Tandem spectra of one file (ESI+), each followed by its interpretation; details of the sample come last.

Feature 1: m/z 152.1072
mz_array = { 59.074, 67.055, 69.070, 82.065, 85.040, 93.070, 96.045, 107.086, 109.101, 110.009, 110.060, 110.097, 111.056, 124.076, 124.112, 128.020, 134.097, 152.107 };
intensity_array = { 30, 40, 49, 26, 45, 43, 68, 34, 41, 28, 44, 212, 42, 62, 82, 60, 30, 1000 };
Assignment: The ion is C9H14NO+. Retention time: 193 s.
Assigned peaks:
- 152.107 = precursor
- 134.097 = C9H12N+ loss of H2O
- 124.112 = C8H14N+ loss of CO
- 124.076 = C7H10NO+ loss of C2H4
- 110.097 = C7H12N+ loss of C2H2O
- 110.060 = C6H8NO+ loss of C3H6
- 109.101 = C8H13+ loss of HNCO
- 107.086 = C8H11+ loss of CH3NO
- 96.045 = C5H6NO+ loss of C4H8
- 93.070 = C7H9+ loss of C2H5NO
- 82.065 = C5H8N+ loss of C4H6O
- 69.070 = C5H9+ loss of C4H5NO
- 67.055 = C5H7+ loss of C4H7NO

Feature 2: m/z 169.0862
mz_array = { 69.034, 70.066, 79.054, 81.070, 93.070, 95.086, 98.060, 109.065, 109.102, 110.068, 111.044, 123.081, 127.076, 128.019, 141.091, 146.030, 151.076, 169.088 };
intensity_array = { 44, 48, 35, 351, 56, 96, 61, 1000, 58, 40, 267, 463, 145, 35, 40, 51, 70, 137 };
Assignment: The ion is C9H13O3+. Retention time: 193 s.
Assigned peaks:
- 169.088 = precursor
- 151.076 = C9H11O2+ loss of H2O
- 141.091 = C8H13O2+ loss of CO
- 127.076 = C7H11O2+ loss of C2H2O
- 123.081 = C8H11O+ loss of CH2O2
- 111.044 = C6H7O2+ loss of C3H6O
- 109.065 = C7H9O+ loss of C2H4O2
- 95.086 = C7H11+ loss of C2H2O3
- 93.070 = C7H9+ loss of C2H4O3
- 81.070 = C6H9+ loss of C3H4O3
- 69.034 = C4H5O+

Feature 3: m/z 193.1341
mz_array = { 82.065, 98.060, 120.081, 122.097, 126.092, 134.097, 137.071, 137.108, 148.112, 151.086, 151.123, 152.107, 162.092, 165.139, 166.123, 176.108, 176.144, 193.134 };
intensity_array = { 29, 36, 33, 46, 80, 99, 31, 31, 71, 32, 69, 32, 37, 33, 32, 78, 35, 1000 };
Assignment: Tentative composition C11H17N2O+. Retention time: 195 s.
Assigned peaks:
- 193.134 = precursor
- 176.108 = C11H14NO+ loss of NH3
- 166.123 = C10H16NO+ loss of HCN
- 165.139 = C10H17N2+ loss of CO
- 162.092 = C10H12NO+ loss of CH5N
- 152.107 = C9H14NO+ loss of C2H3N
- 151.123 = C9H15N2+ loss of C2H2O
- 151.086 = C8H11N2O+ loss of C3H6
- 148.112 = C10H14N+ loss of CH3NO
- 137.108 = C8H13N2+ loss of C3H4O
- 137.071 = C7H9N2O+ loss of C4H8
- 134.097 = C9H12N+ loss of C2H5NO
- 126.092 = C7H12NO+ loss of C4H5N
- 122.097 = C8H12N+ loss of C3H5NO
- 120.081 = C8H10N+ loss of C3H7NO
- 98.060 = C5H8NO+ loss of C6H9N
- 82.065 = C5H8N+

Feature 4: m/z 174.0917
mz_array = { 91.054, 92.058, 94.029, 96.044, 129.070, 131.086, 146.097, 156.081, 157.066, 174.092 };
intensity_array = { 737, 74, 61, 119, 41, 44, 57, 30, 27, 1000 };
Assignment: The ion is C11H12NO+. Retention time: 192 s.
Assigned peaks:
- 174.092 = precursor
- 156.081 = C11H10N+ loss of H2O
- 146.097 = C10H12N+ loss of CO
- 131.086 = C10H11+ loss of HNCO
- 129.070 = C10H9+ loss of CH3NO
- 96.044 = C5H6NO+ loss of C6H6
- 94.029 = C5H4NO+ loss of C6H8
- 91.054 = C7H7+ loss of C4H5NO

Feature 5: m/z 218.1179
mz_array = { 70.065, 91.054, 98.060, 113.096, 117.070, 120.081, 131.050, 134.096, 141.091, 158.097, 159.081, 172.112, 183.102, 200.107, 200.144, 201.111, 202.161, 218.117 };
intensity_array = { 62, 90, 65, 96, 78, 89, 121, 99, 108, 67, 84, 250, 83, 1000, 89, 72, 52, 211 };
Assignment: The ion is C13H16NO2+. Retention time: 196 s.
Assigned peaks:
- 218.117 = precursor
- 200.107 = C13H14NO+ loss of H2O
- 172.112 = C12H14N+ loss of CH2O2
- 159.081 = C11H11O+ loss of C2H5NO
- 158.097 = C11H12N+ loss of C2H4O2
- 141.091 = C8H13O2+ loss of C5H3N
- 134.096 = C9H12N+ loss of C4H4O2
- 131.050 = C9H7O+ loss of C4H9NO
- 120.081 = C8H10N+ loss of C5H6O2
- 117.070 = C9H9+
- 113.096 = C7H13O+
- 98.060 = C5H8NO+
- 91.054 = C7H7+
- 70.065 = C4H8N+

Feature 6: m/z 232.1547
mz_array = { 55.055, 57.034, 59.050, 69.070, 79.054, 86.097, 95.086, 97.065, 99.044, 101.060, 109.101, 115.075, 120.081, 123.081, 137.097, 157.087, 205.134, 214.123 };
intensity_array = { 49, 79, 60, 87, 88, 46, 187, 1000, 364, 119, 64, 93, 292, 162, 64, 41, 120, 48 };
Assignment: The ion is C11H22NO4+. Retention time: 194 s.
Assigned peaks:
- 157.087 = C8H13O3+ loss of C3H9NO
- 137.097 = C9H13O+ loss of C2H9NO3
- 123.081 = C8H11O+
- 115.075 = C6H11O2+
- 109.101 = C8H13+
- 101.060 = C5H9O2+
- 99.044 = C5H7O2+
- 97.065 = C6H9O+
- 95.086 = C7H11+
- 79.054 = C6H7+
- 69.070 = C5H9+
- 59.050 = C3H7O+
- 57.034 = C3H5O+
- 55.055 = C4H7+

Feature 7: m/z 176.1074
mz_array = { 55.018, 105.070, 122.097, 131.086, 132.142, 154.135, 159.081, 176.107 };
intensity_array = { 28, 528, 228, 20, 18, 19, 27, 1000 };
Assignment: The ion is C11H14NO+. Retention time: 197 s.
Assigned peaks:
- 176.107 = precursor
- 159.081 = C11H11O+ loss of NH3
- 122.097 = C8H12N+ loss of C3H2O
- 105.070 = C8H9+ loss of C3H5NO
- 55.018 = C3H3O+

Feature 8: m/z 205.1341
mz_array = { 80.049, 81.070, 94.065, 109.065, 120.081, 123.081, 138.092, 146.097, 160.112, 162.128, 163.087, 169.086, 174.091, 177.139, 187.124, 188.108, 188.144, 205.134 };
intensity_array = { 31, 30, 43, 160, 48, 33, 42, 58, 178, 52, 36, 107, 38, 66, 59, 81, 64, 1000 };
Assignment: The ion is C12H17N2O+. Retention time: 199 s.
Assigned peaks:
- 205.134 = precursor
- 188.108 = C12H14NO+ loss of NH3
- 187.124 = C12H15N2+ loss of H2O
- 177.139 = C11H17N2+ loss of CO
- 174.091 = C11H12NO+ loss of CH5N
- 163.087 = C9H11N2O+ loss of C3H6
- 162.128 = C11H16N+ loss of HNCO
- 160.112 = C11H14N+ loss of CH3NO
- 146.097 = C10H12N+ loss of C2H5NO
- 138.092 = C8H12NO+ loss of C4H5N
- 123.081 = C8H11O+ loss of C4H6N2
- 120.081 = C8H10N+ loss of C4H7NO
- 109.065 = C7H9O+ loss of C5H8N2
- 94.065 = C6H8N+
- 81.070 = C6H9+
- 80.049 = C5H6N+

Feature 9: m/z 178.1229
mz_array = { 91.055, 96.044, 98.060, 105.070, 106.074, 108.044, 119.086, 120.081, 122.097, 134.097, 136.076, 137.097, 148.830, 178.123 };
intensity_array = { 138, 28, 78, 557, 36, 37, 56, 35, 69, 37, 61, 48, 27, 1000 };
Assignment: The ion is C11H16NO+. Retention time: 196 s.
Assigned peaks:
- 178.123 = precursor
- 137.097 = C9H13O+ loss of C2H3N
- 136.076 = C8H10NO+ loss of C3H6
- 134.097 = C9H12N+ loss of C2H4O
- 122.097 = C8H12N+ loss of C3H4O
- 120.081 = C8H10N+ loss of C3H6O
- 119.086 = C9H11+ loss of C2H5NO
- 108.044 = C6H6NO+ loss of C5H10
- 105.070 = C8H9+ loss of C3H7NO
- 98.060 = C5H8NO+ loss of C6H8
- 96.044 = C5H6NO+ loss of C6H10
- 91.055 = C7H7+ loss of C4H9NO

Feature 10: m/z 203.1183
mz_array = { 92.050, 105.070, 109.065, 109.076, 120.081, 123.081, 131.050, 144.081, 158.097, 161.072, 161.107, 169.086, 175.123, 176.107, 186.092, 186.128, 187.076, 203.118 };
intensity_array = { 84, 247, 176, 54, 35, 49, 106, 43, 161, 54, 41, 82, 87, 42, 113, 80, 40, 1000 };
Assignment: Tentative composition C12H15N2O+. Retention time: 191 s.
Assigned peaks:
- 203.118 = precursor
- 186.092 = C12H12NO+ loss of NH3
- 176.107 = C11H14NO+ loss of HCN
- 175.123 = C11H15N2+ loss of CO
- 161.107 = C10H13N2+ loss of C2H2O
- 161.072 = C9H9N2O+ loss of C3H6
- 158.097 = C11H12N+ loss of CH3NO
- 144.081 = C10H10N+ loss of C2H5NO
- 131.050 = C9H7O+ loss of C3H8N2
- 123.081 = C8H11O+ loss of C4H4N2
- 120.081 = C8H10N+ loss of C4H5NO
- 109.076 = C6H9N2+ loss of C6H6O
- 109.065 = C7H9O+ loss of C5H6N2
- 105.070 = C8H9+ loss of C4H6N2O
- 92.050 = C6H6N+

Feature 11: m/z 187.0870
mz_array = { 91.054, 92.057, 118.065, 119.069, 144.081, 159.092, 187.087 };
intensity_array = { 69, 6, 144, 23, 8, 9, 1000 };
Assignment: The ion is C11H11N2O+. Retention time: 196 s.
Assigned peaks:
- 187.087 = precursor
- 159.092 = C10H11N2+ loss of CO
- 144.081 = C10H10N+ loss of HNCO
- 118.065 = C8H8N+ loss of C3H3NO
- 91.054 = C7H7+ loss of C4H4N2O

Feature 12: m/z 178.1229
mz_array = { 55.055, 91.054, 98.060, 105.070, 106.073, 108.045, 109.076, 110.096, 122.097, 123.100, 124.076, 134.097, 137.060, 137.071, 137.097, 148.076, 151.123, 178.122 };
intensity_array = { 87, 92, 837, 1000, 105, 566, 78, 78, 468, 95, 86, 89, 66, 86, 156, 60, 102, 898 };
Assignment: The ion is C11H16NO+. Retention time: 197 s.
Assigned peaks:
- 178.122 = precursor
- 148.076 = C9H10NO+ loss of C2H6
- 137.097 = C9H13O+ loss of C2H3N
- 134.097 = C9H12N+ loss of C2H4O
- 124.076 = C7H10NO+ loss of C4H6
- 122.097 = C8H12N+ loss of C3H4O
- 110.096 = C7H12N+ loss of C4H4O
- 108.045 = C6H6NO+ loss of C5H10
- 105.070 = C8H9+ loss of C3H7NO
- 98.060 = C5H8NO+ loss of C6H8
- 91.054 = C7H7+ loss of C4H9NO
- 55.055 = C4H7+

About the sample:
Sample origin: Homo sapiens
Acquired on: Q Exactive
Preparation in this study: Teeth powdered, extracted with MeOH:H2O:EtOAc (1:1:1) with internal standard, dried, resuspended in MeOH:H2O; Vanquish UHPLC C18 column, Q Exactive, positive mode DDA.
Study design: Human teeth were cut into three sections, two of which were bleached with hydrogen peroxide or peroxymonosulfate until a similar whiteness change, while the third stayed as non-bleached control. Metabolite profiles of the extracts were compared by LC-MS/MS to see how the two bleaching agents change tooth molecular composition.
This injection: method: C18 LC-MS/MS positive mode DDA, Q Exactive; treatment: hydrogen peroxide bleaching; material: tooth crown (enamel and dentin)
Dataset: phase 3 300 human teeth samples
Keywords: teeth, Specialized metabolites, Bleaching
